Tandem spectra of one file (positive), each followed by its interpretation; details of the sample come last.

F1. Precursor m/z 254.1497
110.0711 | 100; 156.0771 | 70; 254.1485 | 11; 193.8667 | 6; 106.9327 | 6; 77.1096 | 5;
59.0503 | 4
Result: C12H19N3O3, [M+H]+, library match (level 2). SMILES CCCCCC(=O)NC(Cc1c[nH]cn1)C(=O)O. Observed at 75 s.
Peak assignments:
110.0711 = C5H8N3+ histidine immonium
156.0771 = C6H10N3O2+ loss of C6H10O
254.1485 = C12H20N3O3+ precursor

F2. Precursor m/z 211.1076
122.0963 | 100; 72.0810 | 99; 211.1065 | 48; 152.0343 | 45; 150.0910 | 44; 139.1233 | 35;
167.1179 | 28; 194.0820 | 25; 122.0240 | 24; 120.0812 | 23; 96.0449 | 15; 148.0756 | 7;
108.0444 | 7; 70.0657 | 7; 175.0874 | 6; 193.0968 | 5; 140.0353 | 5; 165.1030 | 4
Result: Ion C10H15N2O3+, likely [M+H]+ of C10H14N2O3; structure open. (p = 0.91). Observed at 81 s.
Ranked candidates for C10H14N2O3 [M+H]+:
0.12 NCCCCn1c(C=O)ccc1C(=O)O (in silico)
0.88 none of these
Peak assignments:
70.0657 = C4H8N+ loss of C6H7NO3
72.0810 = C4H10N+ loss of C6H5NO3
96.0449 = C5H6NO+ loss of C5H9NO2
108.0444 = C6H6NO+ loss of C4H9NO2
120.0812 = C8H10N+ loss of C2H5NO3
122.0240 = C6H4NO2+ loss of C4H11NO
122.0963 = C8H12N+ loss of C2H3NO3
139.1233 = C8H15N2+ loss of C2O3
148.0756 = C9H10NO+ loss of CH5NO2
150.0910 = C9H12NO+ loss of CH3NO2
152.0343 = C7H6NO3+ loss of C3H9N
165.1030 = C9H13N2O+ loss of CH2O2
167.1179 = C9H15N2O+ loss of CO2
175.0874 = C10H11N2O+ loss of 2 H2O
193.0968 = C10H13N2O2+ loss of H2O
194.0820 = C10H12NO3+ loss of NH3
211.1065 = C10H15N2O3+ precursor

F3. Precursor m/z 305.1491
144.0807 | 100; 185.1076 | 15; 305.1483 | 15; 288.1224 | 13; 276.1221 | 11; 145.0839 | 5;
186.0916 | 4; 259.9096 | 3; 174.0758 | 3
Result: Composition C16H21N2O4+; not identified further. (p = 0.99). Observed at 85 s.
Peak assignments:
144.0807 = C10H10N+ loss of C6H11NO4
185.1076 = C12H13N2+ loss of C4H8O4
276.1221 = C15H18NO4+ loss of CH3N
288.1224 = C16H18NO4+ loss of NH3
305.1483 = C16H21N2O4+ precursor

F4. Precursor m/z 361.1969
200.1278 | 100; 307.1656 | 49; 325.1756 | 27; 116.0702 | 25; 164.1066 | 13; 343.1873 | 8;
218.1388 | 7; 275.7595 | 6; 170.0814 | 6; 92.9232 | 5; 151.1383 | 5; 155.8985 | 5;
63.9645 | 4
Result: Ion C16H29N2O7+, likely [M+H]+ of C16H28N2O7; structure open. (p = 0.76). Observed at 88 s.
Peak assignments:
116.0702 = C5H10NO2+
164.1066 = C10H14NO+ loss of C6H15NO6
170.0814 = C8H12NO3+ loss of C8H17NO4
200.1278 = C10H18NO3+ loss of C6H11NO4
218.1388 = C10H20NO4+ loss of C6H9NO3
307.1656 = C16H23N2O4+ loss of 3 H2O
325.1756 = C16H25N2O5+ loss of 2 H2O
343.1873 = C16H27N2O6+ loss of H2O

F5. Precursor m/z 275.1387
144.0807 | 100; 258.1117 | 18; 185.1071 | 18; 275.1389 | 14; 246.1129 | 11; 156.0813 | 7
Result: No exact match. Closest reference: C3:0 Tryptamine, CCC(=O)NCCc1c[nH]c2ccccc12 ([M+H]+ 217.1335), shifted by +58.0055 (+C2H2O2). Ion C15H19N2O3+, neutral C15H18N2O3. The scaffold is a hypothesis. Observed at 98 s.
Peak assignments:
144.0807 = C10H10N+ loss of C5H9NO3
156.0813 = C11H10N+ loss of C4H9NO3
246.1129 = C14H16NO3+ loss of CH3N
258.1117 = C15H16NO3+ loss of NH3
275.1389 = C15H19N2O3+ precursor

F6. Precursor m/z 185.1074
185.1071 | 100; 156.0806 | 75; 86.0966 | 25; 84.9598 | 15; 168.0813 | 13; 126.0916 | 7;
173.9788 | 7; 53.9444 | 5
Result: Composition C12H13N2+; not identified further. (p = 0.98). Observed at 100 s.
Peak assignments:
156.0806 = C11H10N+ loss of CH3N
168.0813 = C12H10N+ loss of NH3
185.1071 = C12H13N2+ precursor

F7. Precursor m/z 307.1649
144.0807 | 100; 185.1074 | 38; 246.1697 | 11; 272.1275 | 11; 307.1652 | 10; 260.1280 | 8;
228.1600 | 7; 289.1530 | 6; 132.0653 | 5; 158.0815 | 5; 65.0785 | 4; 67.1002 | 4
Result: Ion C16H23N2O4+, likely [M+H]+ of C16H22N2O4; structure open. (p = 0.93). Observed at 138 s.
Peak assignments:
132.0653 = C5H10NO3+ loss of C11H13NO
144.0807 = C10H10N+ loss of C6H13NO4
158.0815 = C7H12NO3+ loss of C9H11NO
185.1074 = C12H13N2+ loss of C4H10O4
260.1280 = C15H18NO3+ loss of CH5NO
272.1275 = C16H18NO3+ loss of H2O + NH3
307.1652 = C16H23N2O4+ precursor

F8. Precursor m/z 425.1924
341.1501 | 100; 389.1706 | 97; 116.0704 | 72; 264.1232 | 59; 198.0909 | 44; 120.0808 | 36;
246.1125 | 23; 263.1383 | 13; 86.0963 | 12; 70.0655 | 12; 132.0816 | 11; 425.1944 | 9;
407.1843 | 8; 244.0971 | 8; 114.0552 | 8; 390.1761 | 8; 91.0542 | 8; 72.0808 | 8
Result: Ion C20H29N2O8+, likely [M+H]+ of C20H28N2O8; structure open. (p = 0.94). Observed at 140 s.
Ranked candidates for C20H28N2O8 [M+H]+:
0.13 O=C(CNC(Cc1ccccc1)C(=O)N1CCCC1C(=O)O)C(O)C(O)C(O)CO (in silico)
0.04 O=C(O)C1CCCN1C(=O)C(Cc1ccccc1)NCC1(O)OC(CO)C(O)C1O (in silico)
0.83 none of these
Peak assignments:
70.0655 = C4H8N+
72.0808 = C4H10N+
86.0963 = C5H12N+
91.0542 = C7H7+
114.0552 = C5H8NO2+
116.0704 = C5H10NO2+
120.0808 = C8H10N+
132.0816 = C9H10N+
198.0909 = C13H12NO+
244.0971 = C14H14NO3+ loss of C6H15NO5
246.1125 = C14H16NO3+ loss of C6H13NO5
263.1383 = C14H19N2O3+ loss of C6H10O5
264.1232 = C14H18NO4+ loss of C6H11NO4
341.1501 = C19H21N2O4+ loss of CH8O4
389.1706 = C20H25N2O6+ loss of 2 H2O
425.1944 = C20H29N2O8+ precursor

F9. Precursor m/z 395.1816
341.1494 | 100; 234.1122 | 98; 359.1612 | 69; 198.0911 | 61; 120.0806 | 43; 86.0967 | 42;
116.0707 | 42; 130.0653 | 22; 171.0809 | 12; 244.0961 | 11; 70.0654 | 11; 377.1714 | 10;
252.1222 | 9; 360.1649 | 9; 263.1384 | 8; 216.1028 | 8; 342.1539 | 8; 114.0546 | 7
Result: Composition C19H27N2O7+; not identified further. (p = 0.97). Observed at 144 s.
Peak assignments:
70.0654 = C4H8N+
86.0967 = C5H12N+
114.0546 = C5H8NO2+
116.0707 = C5H10NO2+
120.0806 = C8H10N+
130.0653 = C9H8N+
171.0809 = C12H11O+
198.0911 = C13H12NO+ loss of C6H15NO6
216.1028 = C13H14NO2+ loss of C6H13NO5
234.1122 = C13H16NO3+ loss of C6H11NO4
244.0961 = C14H14NO3+ loss of C5H13NO4
252.1222 = C13H18NO4+ loss of C6H9NO3
263.1384 = C14H19N2O3+ loss of C5H8O4
341.1494 = C19H21N2O4+ loss of 3 H2O
359.1612 = C19H23N2O5+ loss of 2 H2O
377.1714 = C19H25N2O6+ loss of H2O

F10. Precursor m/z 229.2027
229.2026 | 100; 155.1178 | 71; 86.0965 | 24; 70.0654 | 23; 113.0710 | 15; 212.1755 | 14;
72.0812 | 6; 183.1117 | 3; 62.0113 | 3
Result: Ion C11H25N4O+, likely [M+H]+ of C11H24N4O; structure open. (p = 0.89). Observed at 151 s.
Ranked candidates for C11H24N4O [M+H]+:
0.15 NCCCNCCCCN1CCCNC1=O (in silico)
0.03 N-(3-aminopropyl)-N'-(3-isocyanatopropyl)butane-1,4-diamine, NCCCNCCCCNCCCN=C=O
0.82 none of these
Peak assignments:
70.0654 = C4H8N+ loss of C7H17N3O
72.0812 = C4H10N+ loss of C7H15N3O
86.0965 = C5H12N+ loss of C6H13N3O
113.0710 = C5H9N2O+ loss of C6H16N2
155.1178 = C8H15N2O+ loss of C3H10N2
212.1755 = C11H22N3O+ loss of NH3
229.2026 = C11H25N4O+ precursor

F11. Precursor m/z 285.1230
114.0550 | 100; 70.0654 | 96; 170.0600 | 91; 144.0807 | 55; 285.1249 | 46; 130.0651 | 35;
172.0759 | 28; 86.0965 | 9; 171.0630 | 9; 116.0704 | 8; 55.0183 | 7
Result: Composition C16H17N2O3+; not identified further. (p = 0.99). Observed at 152 s.
Peak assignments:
55.0183 = C3H3O+
70.0654 = C4H8N+
114.0550 = C5H8NO2+ loss of C11H9NO
116.0704 = C5H10NO2+ loss of C11H7NO
130.0651 = C9H8N+ loss of C7H9NO3
144.0807 = C10H10N+ loss of C6H7NO3
170.0600 = C11H8NO+ loss of C5H9NO2
172.0759 = C11H10NO+ loss of C5H7NO2
285.1249 = C16H17N2O3+ precursor

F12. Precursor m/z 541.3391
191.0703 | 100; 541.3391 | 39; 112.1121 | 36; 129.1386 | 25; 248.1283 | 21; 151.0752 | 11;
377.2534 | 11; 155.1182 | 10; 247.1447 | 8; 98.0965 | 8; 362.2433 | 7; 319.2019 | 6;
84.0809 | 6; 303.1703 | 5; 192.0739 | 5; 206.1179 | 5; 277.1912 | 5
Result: Ion C30H45N4O5+, likely [M+H]+ of C30H44N4O5; structure open. (p = 0.90). Observed at 153 s.
Peak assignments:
84.0809 = C5H10N+
98.0965 = C6H12N+
112.1121 = C7H14N+
129.1386 = C7H17N2+
151.0752 = C9H11O2+
155.1182 = C8H15N2O+
191.0703 = C11H11O3+
206.1179 = C12H16NO2+
247.1447 = C14H19N2O2+
248.1283 = C14H18NO3+
277.1912 = C16H25N2O2+
303.1703 = C17H23N2O3+
319.2019 = C18H27N2O3+
362.2433 = C20H32N3O3+ loss of C10H13NO2
377.2534 = C20H33N4O3+ loss of C10H12O2
541.3391 = C30H45N4O5+ precursor

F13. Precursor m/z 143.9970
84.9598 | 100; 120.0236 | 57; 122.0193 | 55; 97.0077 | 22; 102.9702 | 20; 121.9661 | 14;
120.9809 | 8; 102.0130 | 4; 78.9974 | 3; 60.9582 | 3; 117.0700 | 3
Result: Unknown. Observed at 170 s.

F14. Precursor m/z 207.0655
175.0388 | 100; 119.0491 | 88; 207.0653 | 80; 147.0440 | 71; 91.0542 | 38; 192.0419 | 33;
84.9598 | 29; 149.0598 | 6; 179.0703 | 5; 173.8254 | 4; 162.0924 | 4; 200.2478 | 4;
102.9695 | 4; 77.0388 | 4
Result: [M+H-H2O]+ of Sinapic acid (C11H12O5); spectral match. O=C(O)C=Cc1cc(OC)c(O)c(OC)c1. Observed at 175 s.
Peak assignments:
77.0388 = C6H5+ phenyl
91.0542 = C7H7+ benzyl/tropylium
119.0491 = C8H7O+ loss of C3H4O3
147.0440 = C9H7O2+ coumaroyl acylium
175.0388 = C10H7O3+ loss of CH4O
179.0703 = C10H11O3+ loss of CO
192.0419 = C10H8O4+•
207.0653 = C11H11O4+ precursor

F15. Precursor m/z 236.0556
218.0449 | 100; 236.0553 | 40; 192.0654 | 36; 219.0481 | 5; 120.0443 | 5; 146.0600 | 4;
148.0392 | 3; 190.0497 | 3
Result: Ion C11H10NO5+, likely [M+H]+ of C11H9NO5; structure open. (p = 0.86). Observed at 188 s.
Peak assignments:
120.0443 = C7H6NO+ loss of C4H4O4
146.0600 = C9H8NO+ loss of C2H2O4
192.0654 = C10H10NO3+ loss of CO2
218.0449 = C11H8NO4+ loss of H2O
236.0553 = C11H10NO5+ precursor

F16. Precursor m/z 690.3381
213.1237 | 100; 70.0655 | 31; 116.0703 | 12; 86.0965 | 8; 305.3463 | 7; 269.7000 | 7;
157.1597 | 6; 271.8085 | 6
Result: Composition C30H52N5O11S+; not identified further. (p = 0.91). Observed at 191 s.
Peak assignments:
70.0655 = C4H8N+
86.0965 = C5H12N+
116.0703 = C5H10NO2+
213.1237 = C10H17N2O3+

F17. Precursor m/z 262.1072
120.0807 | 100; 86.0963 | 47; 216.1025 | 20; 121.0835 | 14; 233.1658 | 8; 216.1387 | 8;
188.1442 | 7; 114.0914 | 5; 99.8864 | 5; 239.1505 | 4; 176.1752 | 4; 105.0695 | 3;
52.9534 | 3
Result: Ion C14H16NO4+, likely [M+H]+ of C14H15NO4; structure open. Class: Carboxylic acids and derivatives. (p = 0.90). Observed at 209 s.
Peak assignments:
114.0914 = C6H12NO+ loss of C8H4O3
120.0807 = C8H10N+ loss of C6H6O4
216.1025 = C13H14NO2+ loss of CH2O2

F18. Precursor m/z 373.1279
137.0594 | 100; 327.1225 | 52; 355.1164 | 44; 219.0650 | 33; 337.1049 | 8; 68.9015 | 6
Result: Composition C20H21O7+; not identified further. (p = 1.00). Observed at 211 s.
Peak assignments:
137.0594 = C8H9O2+
219.0650 = C12H11O4+ loss of C8H10O3
327.1225 = C19H19O5+ loss of CH2O2
355.1164 = C20H19O6+ loss of H2O

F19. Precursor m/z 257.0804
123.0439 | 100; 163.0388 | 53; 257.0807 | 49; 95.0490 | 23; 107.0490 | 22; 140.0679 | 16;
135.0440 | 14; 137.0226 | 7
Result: Putatively Dihydrodaidzein (C15H12O4, [M+H]+): O=C1c2ccc(O)cc2OCC1c1ccc(O)cc1. Observed at 217 s.
Peak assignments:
95.0490 = C6H7O+ loss of C9H6O3
107.0490 = C7H7O+ loss of C8H6O3
123.0439 = C7H7O2+ loss of C8H6O2
135.0440 = C8H7O2+ loss of C7H6O2
137.0226 = C7H5O3+ loss of C8H8O
163.0388 = C9H7O3+ loss of C6H6O
257.0807 = C15H13O4+ precursor

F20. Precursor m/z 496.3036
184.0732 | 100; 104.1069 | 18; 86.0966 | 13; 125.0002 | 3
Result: Lipid PC 15:0 (C23H46NO8P, [M+H]+); chains and positions are not fixed. (p = 0.94). Observed at 227 s.
Peak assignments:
86.0966 = C5H12N+
104.1069 = C5H14NO+
184.0732 = C5H15NO4P+

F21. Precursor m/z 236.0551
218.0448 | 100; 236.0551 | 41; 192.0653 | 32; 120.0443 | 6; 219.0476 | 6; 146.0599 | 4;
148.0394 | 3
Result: Ion C11H10NO5+, likely [M+H]+ of C11H9NO5; structure open. (p = 0.86). Observed at 227 s.
Peak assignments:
120.0443 = C7H6NO+ loss of C4H4O4
146.0599 = C9H8NO+ loss of C2H2O4
192.0653 = C10H10NO3+ loss of CO2
218.0448 = C11H8NO4+ loss of H2O
236.0551 = C11H10NO5+ precursor

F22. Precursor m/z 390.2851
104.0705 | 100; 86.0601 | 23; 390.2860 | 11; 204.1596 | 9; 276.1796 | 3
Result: Formula only (level 4): ion C20H40NO6+; adduct uncertain. Observed at 231 s.
Peak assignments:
86.0601 = C4H8NO+
104.0705 = C4H10NO2+
204.1596 = C10H22NO3+ loss of C10H18O3
390.2860 = C20H40NO6+ precursor

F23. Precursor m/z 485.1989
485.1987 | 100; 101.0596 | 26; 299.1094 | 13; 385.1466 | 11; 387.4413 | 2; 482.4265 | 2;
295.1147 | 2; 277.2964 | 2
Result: Ion C21H34NaO11+, likely [M+Na]+ of C21H34O11; structure open. (p = 0.96). Observed at 268 s.
Peak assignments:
101.0596 = C5H9O2+
295.1147 = C13H20NaO6+ loss of C8H14O5
299.1094 = C12H20NaO7+ loss of C9H14O4
385.1466 = C16H26NaO9+ loss of C5H8O2
485.1987 = C21H34NaO11+ precursor

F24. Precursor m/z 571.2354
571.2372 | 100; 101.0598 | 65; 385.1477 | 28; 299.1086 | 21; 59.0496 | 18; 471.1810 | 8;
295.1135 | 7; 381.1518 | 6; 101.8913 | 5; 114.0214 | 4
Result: Ion C25H40NaO13+, likely [M+Na]+ of C25H40O13; structure open. (p = 0.98). Observed at 289 s.
Ranked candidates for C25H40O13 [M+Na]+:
0.13 COC(=O)CC(C)OC(=O)CC(C)OC(=O)CC(C)OC(=O)CC(C)OC(=O)CC(C)OC(=O)CC(C)O (in silico)
0.07 CCC(O)C(=O)OC(CC)C(=O)OC(CC)C(=O)OC(CC)C(=O)OC(CC)C(=O)OC(CC)C(=O)OC
0.80 none of these
Peak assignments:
59.0496 = C3H7O+
101.0598 = C5H9O2+
381.1518 = C17H26NaO8+ loss of C8H14O5
571.2372 = C25H40NaO13+ precursor

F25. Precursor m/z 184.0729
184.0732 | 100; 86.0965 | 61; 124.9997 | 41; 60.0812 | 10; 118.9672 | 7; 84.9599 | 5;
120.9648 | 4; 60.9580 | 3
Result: Composition C5H15NO4P+; not identified further. (p = 1.00). Observed at 359 s.
Peak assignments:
60.0812 = C3H10N+ loss of C2H5O4P
86.0965 = C5H12N+ loss of H3PO4
124.9997 = C2H6O4P+ loss of C3H9N
184.0732 = C5H15NO4P+ precursor

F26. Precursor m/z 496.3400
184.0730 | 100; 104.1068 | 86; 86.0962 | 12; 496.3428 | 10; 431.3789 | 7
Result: Composition C24H51NO7P+; not identified further. (p = 1.00). Observed at 376 s.
Peak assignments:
86.0962 = C5H12N+
104.1068 = C5H14NO+
184.0730 = C5H15NO4P+
496.3428 = C24H51NO7P+ precursor

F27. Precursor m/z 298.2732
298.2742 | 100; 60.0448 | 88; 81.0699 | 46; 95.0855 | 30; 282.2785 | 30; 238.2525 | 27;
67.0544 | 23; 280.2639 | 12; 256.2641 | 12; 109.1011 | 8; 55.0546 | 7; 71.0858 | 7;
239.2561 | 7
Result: Composition C18H36NO2+; not identified further. (p = 1.00). Observed at 377 s.
Peak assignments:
55.0546 = C4H7+
60.0448 = C2H6NO+
67.0544 = C5H7+
71.0858 = C5H11+
81.0699 = C6H9+
95.0855 = C7H11+
109.1011 = C8H13+ loss of C10H23NO2
238.2525 = C16H32N+ loss of C2H4O2
256.2641 = C16H34NO+ loss of C2H2O
280.2639 = C18H34NO+ loss of H2O
298.2742 = C18H36NO2+ precursor

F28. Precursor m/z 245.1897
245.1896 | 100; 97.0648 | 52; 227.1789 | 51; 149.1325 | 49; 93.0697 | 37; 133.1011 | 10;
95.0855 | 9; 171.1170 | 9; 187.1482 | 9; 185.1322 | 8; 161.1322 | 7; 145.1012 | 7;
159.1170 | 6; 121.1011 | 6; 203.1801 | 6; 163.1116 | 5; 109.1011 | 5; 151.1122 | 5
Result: Composition C17H25O+; not identified further. (p = 1.00). Observed at 435 s.
Peak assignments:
93.0697 = C7H9+ loss of C10H16O
95.0855 = C7H11+ loss of C10H14O
97.0648 = C6H9O+ loss of C11H16
109.1011 = C8H13+ loss of C9H12O
121.1011 = C9H13+ loss of C8H12O
133.1011 = C10H13+ loss of C7H12O
145.1012 = C11H13+ loss of C6H12O
149.1325 = C11H17+ loss of C6H8O
151.1122 = C10H15O+ loss of C7H10
159.1170 = C12H15+ loss of C5H10O
161.1322 = C12H17+ loss of C5H8O
163.1116 = C11H15O+ loss of C6H10
171.1170 = C13H15+ loss of C4H10O
185.1322 = C14H17+ loss of C3H8O
187.1482 = C14H19+ loss of C3H6O
203.1801 = C15H23+ loss of C2H2O
227.1789 = C17H23+ loss of H2O
245.1896 = C17H25O+ precursor

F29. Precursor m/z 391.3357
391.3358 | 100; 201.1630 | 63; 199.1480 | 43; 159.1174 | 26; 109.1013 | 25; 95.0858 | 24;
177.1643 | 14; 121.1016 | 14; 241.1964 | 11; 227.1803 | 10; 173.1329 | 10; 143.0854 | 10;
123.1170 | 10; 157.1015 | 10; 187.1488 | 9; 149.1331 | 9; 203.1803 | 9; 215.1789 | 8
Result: Composition C29H43+; not identified further. Another ion of the same compound would help confirm this. (p = 0.93). Observed at 482 s.
Peak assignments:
95.0858 = C7H11+
109.1013 = C8H13+
121.1016 = C9H13+
123.1170 = C9H15+
143.0854 = C11H11+
149.1331 = C11H17+
157.1015 = C12H13+
159.1174 = C12H15+
173.1329 = C13H17+
177.1643 = C13H21+
187.1488 = C14H19+
199.1480 = C15H19+ loss of C14H24
201.1630 = C15H21+ loss of C14H22
203.1803 = C15H23+ loss of C14H20
215.1789 = C16H23+ loss of C13H20
391.3358 = C29H43+ precursor

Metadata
Organism or sample type: Rattus
MS platform: Q Exactive
Preparation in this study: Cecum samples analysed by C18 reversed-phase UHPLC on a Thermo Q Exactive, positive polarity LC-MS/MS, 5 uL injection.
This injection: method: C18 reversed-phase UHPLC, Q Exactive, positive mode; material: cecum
Study: SEED - Rat Cecum
